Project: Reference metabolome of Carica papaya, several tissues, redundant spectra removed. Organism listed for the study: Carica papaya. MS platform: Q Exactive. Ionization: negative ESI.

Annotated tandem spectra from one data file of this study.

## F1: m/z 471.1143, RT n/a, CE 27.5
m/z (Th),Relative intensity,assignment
355.104,0.20,C16H19O9-
249.077,0.06,C13H13O5-
194.054,0.06,
193.051,1.00,C10H9O4-
178.027,0.26,C9H6O4-•
149.061,0.14,C9H9O2-
137.025,0.06,C7H5O3-
134.038,0.37,C8H6O2-•
115.004,0.08,C4H3O4-
71.014,0.08,C3H3O2-
ID: C20H23O13-; most likely C20H24O13 as [M-H]-. No structure assigned.
Possible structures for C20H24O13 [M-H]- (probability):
COc1cc(C=CC(=O)OC(CC(=O)O)C(=O)O)ccc1OC1OC(CO)C(O)C(O)C1O (in silico), p=13%
none of these, p=87%

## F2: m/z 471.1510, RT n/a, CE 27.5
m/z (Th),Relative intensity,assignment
223.098,0.23,C12H15O4-
203.108,0.09,C13H15O2-
179.108,0.40,C11H15O2-
161.097,0.25,C11H13O-
101.025,0.19,C4H5O3-
83.014,0.10,C4H3O2-
73.030,0.28,C3H5O2-
71.014,0.29,C3H3O2-
61.988,0.61,
59.014,1.00,C2H3O2-
ID: Composition C21H27O12-; not identified further.

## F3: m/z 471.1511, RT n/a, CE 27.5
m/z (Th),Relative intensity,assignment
267.124,0.18,C14H19O5-
223.134,0.29,C13H19O3-
179.108,0.09,C11H15O2-
161.097,0.09,C11H13O-
113.025,0.08,C5H5O3-
101.025,0.16,C4H5O3-
73.030,0.16,C3H5O2-
71.014,0.20,C3H3O2-
61.988,0.11,
59.014,1.00,C2H3O2-
ID: Composition C21H27O12-; not identified further.

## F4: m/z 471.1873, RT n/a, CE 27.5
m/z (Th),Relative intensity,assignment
205.123,0.12,C13H17O2-
161.046,0.11,C6H9O5-
153.092,0.11,C9H13O2-
113.025,0.14,C5H5O3-
101.025,0.45,C4H5O3-
89.025,0.10,C3H5O3-
83.014,0.13,C4H3O2-
73.030,0.44,C3H5O2-
71.014,0.31,C3H3O2-
59.014,1.00,C2H3O2-
ID: C22H31O11-; most likely C22H32O11 as [M-H]-. No structure assigned.

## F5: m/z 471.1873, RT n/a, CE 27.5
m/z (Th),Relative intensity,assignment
427.197,0.10,C21H31O9- (CO2 lost)
205.124,0.14,C13H17O2-
161.046,0.15,C6H9O5-
113.025,0.14,C5H5O3-
101.025,0.43,C4H5O3-
89.025,0.12,C3H5O3-
83.014,0.12,C4H3O2-
73.030,0.46,C3H5O2-
71.014,0.36,C3H3O2-
59.014,1.00,C2H3O2-
ID: C22H31O11-; most likely C22H32O11 as [M-H]-. No structure assigned.

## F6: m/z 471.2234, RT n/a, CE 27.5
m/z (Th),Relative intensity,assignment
59.014,1.00,C2H3O2-
ID: Formula C23H36O10 ([M-H]-), rings plus double bonds: 6. No structure assigned.

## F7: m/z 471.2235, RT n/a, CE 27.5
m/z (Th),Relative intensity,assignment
223.134,0.04,
101.024,0.04,C4H5O3-
73.030,0.05,C3H5O2-
71.014,0.06,C3H3O2-
61.988,0.06,
59.014,1.00,C2H3O2-
ID: C23H35O10- fits the precursor and fragments; [M-H]- of C23H36O10. Structure not assigned.

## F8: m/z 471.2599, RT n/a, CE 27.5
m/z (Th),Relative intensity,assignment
471.260,1.00,C24H39O9- precursor
291.197,0.32,C18H27O3-
211.134,0.31,C12H19O3-
185.119,0.06,C10H17O3-
125.097,0.07,C8H13O-
101.025,0.07,C4H5O3-
89.025,0.07,C3H5O3-
71.014,0.12,C3H3O2-
69.035,0.04,C4H5O-
59.014,0.18,C2H3O2-
ID: C24H39O9-; most likely C24H40O9 as [M-H]-. No structure assigned. Likely class: Fatty Acyls.

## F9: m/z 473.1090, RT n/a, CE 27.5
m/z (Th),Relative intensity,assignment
358.101,0.12,
357.098,1.00,C19H17O7-
295.098,0.08,C18H15O4-
280.074,0.11,C17H12O4-•
251.071,0.12,C16H11O3-
134.038,0.08,
133.014,0.11,C4H5O5-
119.050,0.08,C8H7O-
115.004,0.08,C4H3O4-
59.014,0.09,C2H3O2-
ID: C23H21O11-; most likely C23H22O11 as [M-H]-. No structure assigned.

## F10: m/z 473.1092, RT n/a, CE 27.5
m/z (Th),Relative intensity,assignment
357.098,0.20,C19H17O7-
339.087,0.09,C19H15O6-
313.108,0.08,C18H17O5-
295.097,0.07,C18H15O4-
269.118,0.21,C17H17O3-
148.053,0.08,
133.015,1.00,C4H5O5-
115.004,0.47,C4H3O4-
71.014,0.21,C3H3O2-
59.014,0.18,C2H3O2-
ID: C23H21O11-; most likely C23H22O11 as [M-H]-. No structure assigned.

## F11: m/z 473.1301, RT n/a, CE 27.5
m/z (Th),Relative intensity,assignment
473.129,0.23,C20H25O13- precursor
357.098,1.00,C19H17O7-
311.077,0.64,C14H15O8-
221.046,0.68,C11H9O5-
177.056,0.25,C10H9O3-
135.046,0.24,C8H7O2-
134.038,0.19,C8H6O2-•
133.015,0.19,C4H5O5-
119.050,0.19,C8H7O-
109.030,0.28,C6H5O2-
ID: Ion formula probably C20H25O13-.

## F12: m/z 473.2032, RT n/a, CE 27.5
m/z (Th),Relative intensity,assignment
358.101,0.13,
357.098,1.00,C19H17O7-
134.037,0.16,C8H6O2-•
133.014,0.88,C4H5O5-
119.050,0.16,C8H7O-
115.004,0.45,C4H3O4-
101.025,0.26,C4H5O3-
73.029,0.25,C3H5O2-
71.014,0.40,C3H3O2-
59.014,0.68,C2H3O2-
ID: C22H33O11-; most likely C22H34O11 as [M-H]-. No structure assigned.

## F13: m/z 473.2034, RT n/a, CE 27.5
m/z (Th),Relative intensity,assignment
357.098,0.21,C19H17O7-
339.088,0.10,
269.118,0.12,
133.015,1.00,C4H5O5-
115.004,0.48,C4H3O4-
101.025,0.12,C4H5O3-
73.030,0.13,C3H5O2-
71.014,0.34,C3H3O2-
61.988,0.14,
59.014,0.68,C2H3O2-
ID: Composition C22H33O11-; not identified further.

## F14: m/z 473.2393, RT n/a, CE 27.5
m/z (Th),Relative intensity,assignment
133.015,0.04,
71.014,0.03,
59.014,1.00,C2H3O2-
ID: Ion formula probably C23H37O10-.

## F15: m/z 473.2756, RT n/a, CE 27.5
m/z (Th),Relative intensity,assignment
473.276,1.00,C24H41O9- precursor
311.223,0.06,C18H31O4-
294.215,0.05,
293.212,0.46,C18H29O3-
211.134,0.30,C12H19O3-
185.119,0.06,C10H17O3-
171.103,0.04,C9H15O3-
125.097,0.04,C8H13O-
71.014,0.07,C3H3O2-
59.014,0.09,C2H3O2-
ID: C24H41O9-; most likely C24H42O9 as [M-H]-. No structure assigned. Likely class: Fatty Acyls.

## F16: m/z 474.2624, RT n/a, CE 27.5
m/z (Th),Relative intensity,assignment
474.262,0.83,C23H41NO7P- precursor
278.220,0.12,
277.217,1.00,C18H29O2-
214.049,0.04,
196.038,0.13,C5H11NO5P-
171.007,0.15,C3H8O6P-
152.996,0.15,C3H6O5P-
140.012,0.09,C2H7NO4P-
96.970,0.06,H2O4P-
78.959,0.96,O3P-
ID: Fragments are those of a lysophosphatidylethanolamine. Mass fits LPE 18:3, C23H42NO7P, as [M-H]-.

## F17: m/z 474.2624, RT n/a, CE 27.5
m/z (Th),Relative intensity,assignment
474.263,0.19,C23H41NO7P- precursor
278.221,0.11,
277.217,1.00,C18H29O2-
214.049,0.03,
78.959,0.19,O3P-
ID: Lipid: LPE 18:3 (C23H42NO7P, [M-H]-).

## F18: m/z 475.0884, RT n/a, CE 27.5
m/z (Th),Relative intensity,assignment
359.077,0.24,C18H15O8-
315.087,0.34,C17H15O6-
179.035,0.56,C9H7O4-
135.045,1.00,C8H7O2-
133.014,0.47,C4H5O5-
115.004,0.32,C4H3O4-
101.025,0.07,C4H5O3-
71.014,0.21,C3H3O2-
61.988,0.13,
59.014,0.34,C2H3O2-
ID: Composition C22H19O12-; not identified further.

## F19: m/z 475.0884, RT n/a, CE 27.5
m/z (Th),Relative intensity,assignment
359.076,0.32,C18H15O8-
180.039,0.05,
179.035,1.00,C9H7O4-
135.045,0.86,C8H7O2-
133.015,0.40,C4H5O5-
115.004,0.19,C4H3O4-
73.030,0.07,C3H5O2-
71.014,0.16,C3H3O2-
61.988,0.06,
59.014,0.19,C2H3O2-
ID: C22H19O12-; most likely C22H20O12 as [M-H]-. No structure assigned.

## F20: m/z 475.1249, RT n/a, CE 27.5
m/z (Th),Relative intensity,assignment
359.114,0.46,C19H19O7-
255.103,0.41,C16H15O3-
239.108,0.18,C16H15O2-
197.097,0.14,C14H13O-
133.015,1.00,C4H5O5-
115.004,0.55,C4H3O4-
101.025,0.13,C4H5O3-
73.030,0.16,C3H5O2-
71.014,0.39,C3H3O2-
59.014,0.85,C2H3O2-
ID: Ion formula probably C23H23O11-.
